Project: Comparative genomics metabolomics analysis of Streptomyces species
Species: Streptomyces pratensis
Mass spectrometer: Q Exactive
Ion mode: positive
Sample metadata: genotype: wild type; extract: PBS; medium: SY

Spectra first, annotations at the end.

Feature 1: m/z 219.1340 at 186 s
86.097 100 C5H12N+
87.056 8 C3H7N2O+
116.071 3
120.081 2
128.107 5 C7H14NO+ loss of C2H5NO3
132.102 95 C6H14NO2+ loss of C3H5NO2
173.129 53 C8H17N2O2+ loss of CH2O2
201.123 8 C9H17N2O3+ loss of H2O
219.134 20 precursor
Feature 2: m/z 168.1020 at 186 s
80.050 2 C5H6N+ loss of C4H8O2
81.034 2 C5H5O+ loss of C4H9NO
84.081 2 C5H10N+ loss of C4H4O2
94.065 2 C6H8N+ loss of C3H6O2
96.045 23 C5H6NO+ loss of C4H8O
98.061 5 C5H8NO+ loss of C4H6O
108.045 5 C6H6NO+ loss of C3H8O
109.029 5 C6H5O2+ loss of C3H9N
110.097 3 C7H12N+ loss of C2H2O2
112.087 4
122.060 5 C7H8NO+ loss of C2H6O
122.097 3 C8H12N+ loss of CH2O2
123.081 3 C8H11O+ loss of CH3NO
124.076 29 C7H10NO+ loss of C2H4O
126.055 18 C6H8NO2+ loss of C3H6
127.039 2
138.055 30 C7H8NO2+ loss of C2H6
140.082 21
150.055 4
150.091 6 C9H12NO+ loss of H2O
158.093 3
168.102 100 precursor
Feature 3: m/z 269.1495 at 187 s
81.034 100 C5H5O+
84.081 9 C5H10N+
126.092 4 C7H12NO+
128.071 4 C6H10NO2+
164.107 4 C10H14NO+
181.134 5 C10H17N2O+ loss of C3H4O3
223.144 2 C12H19N2O2+ loss of CH2O2
227.139 3 C11H19N2O3+ loss of C2H2O
251.103 9
269.150 19 precursor
Feature 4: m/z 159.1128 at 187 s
70.066 2
71.086 6 C5H11+ loss of C2H4N2O2
72.081 9 C4H10N+ loss of C3H5NO2
79.055 8 C6H7+ loss of CH8N2O2
81.071 4
86.061 3
96.081 21 C6H10N+ loss of CH5NO2
97.065 9 C6H9O+ loss of CH6N2O
99.056 4 C4H7N2O+ loss of C3H8O
100.076 100 C5H10NO+ loss of C2H5NO
113.060 2
113.079 2
114.092 43 C6H12NO+ loss of CH3NO
117.074 3
124.076 8 C7H10NO+ loss of H2O + NH3
125.060 76
142.086 68 C7H12NO2+ loss of NH3
143.070 33
159.113 3 precursor
Feature 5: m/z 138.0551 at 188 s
82.066 2
92.050 6 C6H6N+ loss of CH2O2
94.066 3
95.069 6
96.045 4 C5H6NO+ loss of C2H2O
110.060 4 C6H8NO+ loss of CO
120.045 100 C7H6NO+ loss of H2O
121.048 14
138.055 27 precursor
Feature 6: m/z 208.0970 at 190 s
70.066 9 C4H8N+
84.081 4
94.065 4 C6H8N+
107.049 5 C7H7O+
111.044 3
119.086 7 C9H11+ loss of C2H3NO3
120.081 29 C8H10N+ loss of C3H4O3
122.060 3
129.102 5
134.060 5 C8H8NO+ loss of C3H6O2
134.096 4
148.076 5 C9H10NO+ loss of C2H4O2
149.060 23 C9H9O2+ loss of C2H5NO
150.055 100 C8H8NO2+ loss of C3H6O
162.055 4 C9H8NO2+ loss of C2H6O
162.091 7 C10H12NO+ loss of CH2O2
166.086 18 C9H12NO2+ loss of C2H2O
168.065 5 C8H10NO3+ loss of C3H4
190.069 6
190.086 4 C11H12NO2+ loss of H2O
190.123 3
208.097 80 precursor
Feature 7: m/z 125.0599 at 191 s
79.018 24 C5H3O+ loss of C2H6O
79.055 34 C6H7+ loss of CH2O2
81.034 5 C5H5O+ loss of C2H4O
81.053 1
81.071 2 C6H9+ loss of CO2
82.066 1
83.013 1
83.050 1
83.061 1
95.050 4 C6H7O+ loss of CH2O
97.029 19 C5H5O2+ loss of C2H4
97.065 8 C6H9O+ loss of CO
107.050 2 C7H7O+ loss of H2O
125.060 100 precursor
Feature 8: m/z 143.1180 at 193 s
70.066 5 C4H8N+ loss of C3H7NO
70.074 6
72.045 8 C3H6NO+ loss of C4H9N
79.055 62 C6H7+ loss of CH8N2O
80.058 7
81.070 79 C6H9+ loss of CH6N2O
83.013 8
84.045 53 C4H6NO+ loss of C3H9N
84.081 31 C5H10N+ loss of C2H5NO
86.097 13 C5H12N+ loss of C2H3NO
97.029 12
97.065 22 C6H9O+ loss of CH6N2
97.077 10 C5H9N2+ loss of C2H6O
97.085 17
98.061 14 C5H8NO+ loss of C2H7N
98.069 6
115.095 8
125.024 23
125.060 11
125.079 6
126.063 15
143.118 100 precursor
Feature 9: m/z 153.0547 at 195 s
79.055 79 C6H7+ loss of C2H2O3
81.034 6 C5H5O+ loss of C3H4O2
81.071 20 C6H9+ loss of C2O3
83.050 12 C5H7O+ loss of C3H2O2
91.055 4
93.070 5
95.050 22 C6H7O+ loss of C2H2O2
97.029 8 C5H5O2+ loss of C3H4O
97.065 17 C6H9O+ loss of C2O2
107.050 100 C7H7O+ loss of CH2O2
107.086 6
109.065 10 C7H9O+ loss of CO2
110.035 4
110.060 5
111.044 14 C6H7O2+ loss of C2H2O
111.081 4
125.024 10 C6H5O3+ loss of C2H4
125.060 30 C7H9O2+ loss of CO
125.071 6
135.044 95 C8H7O2+ loss of H2O
135.081 5
153.055 29 precursor
Feature 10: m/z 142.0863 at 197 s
70.066 4
71.086 15 C5H11+ loss of C2HNO2
72.081 23 C4H10N+ loss of C3H2O2
79.055 37 C6H7+ loss of CH5NO2
81.034 7
81.070 26
86.061 4
96.045 6 C5H6NO+ loss of C2H6O
96.081 100 C6H10N+ loss of CH2O2
97.065 28 C6H9O+ loss of CH3NO
98.061 11
98.097 4
100.076 5 C5H10NO+ loss of C2H2O
114.055 5
114.092 42 C6H12NO+ loss of CO
124.040 7
124.076 29 C7H10NO+ loss of H2O
125.060 71 C7H9O2+ loss of NH3
142.086 99 precursor
Feature 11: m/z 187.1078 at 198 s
70.066 5 C4H8N+
72.081 3
84.045 100 C4H6NO+
84.081 14 C5H10N+
86.061 19 C4H8NO+
114.056 2
115.087 2
116.071 2
127.063 2
128.034 2
128.071 9 C6H10NO2+ loss of C2H5NO
141.102 2
143.118 11 C7H15N2O+ loss of CO2
155.058 5
170.081 54 C8H12NO3+ loss of NH3
187.108 13 precursor
Feature 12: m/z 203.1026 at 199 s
70.066 8 C4H8N+
72.081 10 C4H10N+
86.061 100 C4H8NO+
86.097 68 C5H12N+
90.056 49 C3H8NO2+
91.055 2
100.076 5 C5H10NO+
105.070 3
112.076 3
114.055 79 C5H8NO2+ loss of C3H7NO2
115.087 3
116.071 5 C5H10NO2+ loss of C3H5NO2
119.086 3
132.102 47 C6H14NO2+ loss of C2HNO2
133.101 3
143.082 3
144.065 4
147.117 3
157.101 2
157.134 5
158.084 2
161.092 8 C6H13N2O3+ loss of C2H2O
Feature 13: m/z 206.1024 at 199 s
70.029 5 C3H4NO+
71.050 14 C4H7O+
72.045 23 C3H6NO+
73.029 17 C3H5O2+
88.040 4
89.060 14 C4H9O2+
90.056 100 C3H8NO2+
98.024 11 C4H4NO2+
99.044 9 C5H7O2+
100.040 15 C4H6NO2+
110.060 9 C6H8NO+ loss of C2H8O4
116.035 22 C4H6NO3+ loss of C4H10O2
128.071 58 C6H10NO2+ loss of C2H6O3
131.073 5
145.089 4
146.081 14 C6H12NO3+ loss of C2H4O2
146.096 7
158.096 9
160.097 15 C7H14NO3+ loss of CH2O2
160.112 25
170.081 38 C8H12NO3+ loss of 2 H2O
188.092 96 C8H14NO4+ loss of H2O
Feature 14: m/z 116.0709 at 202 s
70.066 100 C4H8N+ loss of CH2O2
74.024 52 C2H4NO2+ loss of C3H6
74.061 3
75.027 4
88.076 20 C4H10NO+ loss of CO
93.037 16
98.061 4
99.044 2
116.071 45 precursor
Feature 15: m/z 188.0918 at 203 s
70.030 4 C3H4NO+
71.050 18 C4H7O+
72.045 14 C3H6NO+
72.082 4 C4H10N+
73.029 11 C3H5O2+
84.045 8
85.048 5
90.055 9 C3H8NO2+ loss of C5H6O2
98.024 6 C4H4NO2+ loss of C4H10O2
99.045 7 C5H7O2+ loss of C3H7NO2
100.040 9 C4H6NO2+ loss of C4H8O2
100.076 6
110.060 6 C6H8NO+ loss of C2H6O3
114.056 4
116.035 11 C4H6NO3+ loss of C4H8O
128.071 100 C6H10NO2+ loss of C2H4O2
142.086 6 C7H12NO2+ loss of CH2O2
146.081 8 C6H12NO3+ loss of C2H2O
160.097 6 C7H14NO3+ loss of CO
170.081 26 C8H12NO3+ loss of H2O
171.085 6
188.092 42 precursor
Feature 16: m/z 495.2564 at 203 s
70.066 63 C4H8N+
83.061 4
84.045 3
86.097 5 C5H12N+
95.061 2
102.056 4
110.072 76 C5H8N3+
156.077 100 C6H10N3O2+
199.108 31 C9H15N2O3+
215.137 2
227.103 30 C10H15N2O4+
234.123 2
251.151 7 C12H19N4O2+
269.161 29
287.809 2
325.137 2
340.188 8 C16H26N3O5+
408.189 3
440.528 2
453.234 2
477.242 2
495.256 36 precursor
Feature 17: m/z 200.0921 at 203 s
70.066 30 C4H8N+
72.082 15 C4H10N+
84.045 51 C4H6NO+
84.081 100 C5H10N+
85.065 20 C5H9O+
86.097 21 C5H12N+
110.061 13 C6H8NO+ loss of C3H6O3
112.040 17 C5H6NO2+ loss of C4H8O2
112.076 15 C6H10NO+ loss of C3H4O3
126.055 13 C6H8NO2+ loss of C3H6O2
126.092 70 C7H12NO+ loss of C2H2O3
128.035 20 C5H6NO3+ loss of C4H8O
130.050 34 C5H8NO3+ loss of C4H6O
140.071 15 C7H10NO2+ loss of C2H4O2
144.102 65 C7H14NO2+ loss of C2O2
154.050 14 C7H8NO3+ loss of C2H6O
154.086 83 C8H12NO2+ loss of CH2O2
158.154 21
172.097 43 C8H14NO3+ loss of CO
182.082 22 C9H12NO3+ loss of H2O
182.118 17
200.092 69 precursor
Feature 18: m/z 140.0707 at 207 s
70.066 18 C4H8N+ loss of C3H2O2
71.050 19 C4H7O+ loss of C3H3NO
78.034 12 C5H4N+ loss of C2H6O2
80.050 51 C5H6N+ loss of C2H4O2
81.034 9 C5H5O+ loss of C2H5NO
84.045 8 C4H6NO+ loss of C3H4O
94.029 5 C5H4NO+ loss of C2H6O
94.066 89 C6H8N+ loss of CH2O2
95.050 15 C6H7O+ loss of CH3NO
95.086 7
96.045 7 C5H6NO+ loss of C2H4O
98.060 19 C5H8NO+ loss of C2H2O
98.985 33
99.045 23 C5H7O2+ loss of C2H3N
112.040 25 C5H6NO2+ loss of C2H4
112.076 54 C6H10NO+ loss of CO
116.966 7
122.024 6
122.060 51 C7H8NO+ loss of H2O
123.044 8 C7H7O2+ loss of NH3
138.055 36
140.071 100 precursor
Feature 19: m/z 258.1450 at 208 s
72.045 20 C3H6NO+
74.061 19 C3H8NO+
86.061 100 C4H8NO+
89.071 2
110.060 2
114.055 89 C5H8NO2+
116.071 17 C5H10NO2+
126.092 4
127.063 4
127.087 4 C6H11N2O+
128.071 92 C6H10NO2+
131.082 14 C5H11N2O2+
145.097 47 C6H13N2O2+
155.058 7
170.081 60 C8H12NO3+ loss of C3H8N2O
198.124 2
199.060 4
199.108 3
216.134 8 C9H18N3O3+ loss of C2H2O
240.134 5 C11H18N3O3+ loss of H2O
241.090 2
258.143 15 precursor
Feature 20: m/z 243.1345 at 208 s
70.066 5 C4H8N+
83.061 7
84.045 82 C4H6NO+
84.081 10 C5H10N+
86.060 4
86.097 100 C5H12N+
98.985 4
102.055 4
114.055 5
116.071 2 C5H10NO2+
128.071 5
128.082 8
129.066 16 C5H9N2O2+
132.102 42 C6H14NO2+
136.112 3
141.066 4
156.066 2
184.097 20
197.129 55 C10H17N2O2+ loss of CH2O2
198.113 2
225.124 3 C11H17N2O3+ loss of H2O
243.135 10 precursor
Feature 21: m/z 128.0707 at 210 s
72.045 4
82.029 17 C4H4NO+ loss of C2H6O
82.037 6
82.066 10 C5H8N+ loss of CH2O2
83.013 11 C4H3O2+ loss of C2H7N
83.037 8
84.045 21 C4H6NO+ loss of C2H4O
85.029 3
86.061 100 C4H8NO+ loss of C2H2O
100.040 13 C4H6NO2+ loss of C2H4
100.076 4
110.024 5
110.032 13
110.060 4 C6H8NO+ loss of H2O
111.008 5
128.071 15 precursor
Feature 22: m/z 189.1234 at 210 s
86.097 100 C5H12N+
132.102 47 C6H14NO2+ loss of C2H3NO
143.118 29 C7H15N2O+ loss of CH2O2
189.123 2 precursor
Feature 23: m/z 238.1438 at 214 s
85.029 46 C4H5O2+
93.058 4
94.065 3
95.050 9 C6H7O+
100.112 7 C6H14N+
108.081 100 C7H10N+
112.112 5 C7H14N+
114.055 3
120.081 4 C8H10N+
122.060 4
125.023 3
131.034 4
136.076 4
139.039 7 C7H7O3+ loss of C6H13N
142.050 5 C6H8NO3+ loss of C7H12
164.070 3
168.065 3
190.122 3
192.102 3
192.138 4
220.097 3
238.145 11 precursor
Feature 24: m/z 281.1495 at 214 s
74.024 5 C2H4NO2+
84.081 55 C5H10N+
85.065 7 C5H9O+
86.097 6 C5H12N+
98.061 3 C5H8NO+
102.092 3 C5H12NO+
110.060 28 C6H8NO+
120.081 3 C8H10N+
126.092 12 C7H12NO+
130.086 24 C6H12NO2+
144.066 4 C6H10NO3+
150.053 2
151.056 2
153.064 3
154.087 3 C8H12NO2+
166.053 9 C11H6N2+•
171.076 3 C7H11N2O3+
172.097 5 C8H14NO3+
200.056 2
217.082 5
235.075 3
281.151 100 precursor
Feature 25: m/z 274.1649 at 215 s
70.066 2
94.066 3
95.050 11 C6H7O+
100.113 34 C6H14N+
112.112 15 C7H14N+
122.060 2
125.024 6 C6H5O3+
139.039 10 C7H7O3+
163.112 6 C11H15O+
164.143 4 C11H18N+
168.066 16
192.138 12 C12H18NO+ loss of CH6O4
238.144 100 C13H20NO3+ loss of 2 H2O
256.154 13 C13H22NO4+ loss of H2O
274.165 24 precursor

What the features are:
1 (219.1340): Ion C9H19N2O4+, likely [M+H]+ of C9H18N2O4; structure open. Class: Carboxylic acids and derivatives.
Candidates for C9H18N2O4 [M+H]+, with the chance of each: Serylleucine, CC(C)CC(NC(=O)C(N)CO)C(=O)O (0.30); Ser-Ile, CCC(C)C(NC(=O)C(N)CO)C(=O)O (0.06); something else (0.64)
2 (168.1020): Ion formula C9H14NO2+; adduct and structure open.
3 (269.1495): C13H20N2O4, [M+H]+, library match (level 2). SMILES CC(=O)NC(CCCCNCc1ccco1)C(=O)O
4 (159.1128): Ion C7H15N2O2+, likely [M+H]+ of C7H14N2O2; structure open.
Candidates for C7H14N2O2 [M+H]+, with the chance of each: heptanediamide, NC(=O)CCCCCC(N)=O (0.44); something else (0.56)
5 (138.0551): Ion formula C7H8NO2+; adduct and structure open.
6 (208.0970): Ion formula C11H14NO3+; adduct and structure open.
7 (125.0599): Ion formula C7H9O2+; adduct and structure open.
8 (143.1180): Ion formula C7H15N2O+; adduct and structure open. Possibly formed in the source.
9 (153.0547): Ion formula C8H9O3+; adduct and structure open.
10 (142.0863): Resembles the [M+H-H2O]+ spectrum of Aminocaproic acid (NCCCCCC(=O)O, m/z 114.0913); the precursor differs by +CO. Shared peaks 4, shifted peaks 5. Ion formula C7H12NO2+. The scaffold is a hypothesis.
11 (187.1078): Ion C8H15N2O3+, likely [M+H]+ of C8H14N2O3; structure open.
12 (203.1026): Ion C8H15N2O4+, likely [M+H]+ of C8H14N2O4; structure open. Class: Carboxylic acids and derivatives.
Candidates for C8H14N2O4 [M+H]+, with the chance of each: 3-(3-acetamidopropanoylamino)propanoic acid, CC(=O)NCCC(=O)NCCC(=O)O (0.08); 2-[[(2S)-2-acetamidopropanoyl]amino]propanoic acid, CC(=O)NC(C)C(=O)NC(C)C(=O)O (0.05); 2-(3-acetamidopropanoylamino)propanoic acid, CC(=O)NCCC(=O)NC(C)C(=O)O (in silico) (0.04); something else (0.83)
13 (206.1024): Ion C8H16NO5+, likely [M+H]+ of C8H15NO5; structure open. Class: Carboxylic acids and derivatives.
Candidates for C8H15NO5 [M+H]+, with the chance of each: 3-[(2,3-dihydroxy-3-methylbutanoyl)amino]propanoic acid, CC(C)(O)C(O)C(=O)NCCC(=O)O (0.06); 3-[(2,4-dihydroxy-3-methylbutanoyl)amino]propanoic acid, CC(CO)C(O)C(=O)NCCC(=O)O (0.05); something else (0.89)
14 (116.0709): Ion formula C5H10NO2+; adduct and structure open.
15 (188.0918): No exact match. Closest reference: pantothenic acid, CC(C)(CO)C(O)C(=O)NCCC(=O)O ([M+H-H2O]+ 202.1074), shifted by -14.0157 (-CH2). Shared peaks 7, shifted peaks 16. That gives C8H14NO4+. The link is tentative. Co-elutes with 13, which gives this ion as a fragment: possibly formed in the source.
16 (495.2564): Ion C22H35N6O7+, likely [M+H]+ of C22H34N6O7; structure open. Class: Polypeptides.
17 (200.0921): Ion formula C9H14NO4+; adduct and structure open.
18 (140.0707): Ion C7H10NO2+, likely [M+H]+ of C7H9NO2; structure open.
19 (258.1450): Ion C11H20N3O4+, likely [M+H]+ of C11H19N3O4; structure open. Class: Carboxylic acids and derivatives.
20 (243.1345): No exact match. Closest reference: Pyroglutamylvaline, CC(C)C(NC(=O)C1CCC(=O)N1)C(=O)O ([M+H]+ 229.1183), shifted by +14.0157 (+CH2). 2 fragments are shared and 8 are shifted. Formula C11H18N2O4, [M+H]+. The formula is firmer than the structure.
21 (128.0707): Ion formula C6H10NO2+; adduct and structure open.
22 (189.1234): Ion C8H17N2O3+, likely [M+H]+ of C8H16N2O3; structure open. Class: Carboxylic acids and derivatives.
Candidates for C8H16N2O3 [M+H]+, with the chance of each: Gly-Ile, CCC(C)C(NC(=O)CN)C(=O)O (0.16); Gly-Leu, CC(C)CC(NC(=O)CN)C(=O)O (0.12); something else (0.72)
23 (238.1438): Ion formula C13H20NO3+; adduct and structure open.
24 (281.1495): Ion C14H21N2O4+, likely [M+H]+ of C14H20N2O4; structure open.
Candidates for C14H20N2O4 [M+H]+, with the chance of each: CC(=O)NC(CCCCNc1ccc(O)cc1)C(=O)O (in silico) (0.11); something else (0.89)
25 (274.1649): Ion C13H24NO5+, likely [M+H]+ of C13H23NO5; structure open.
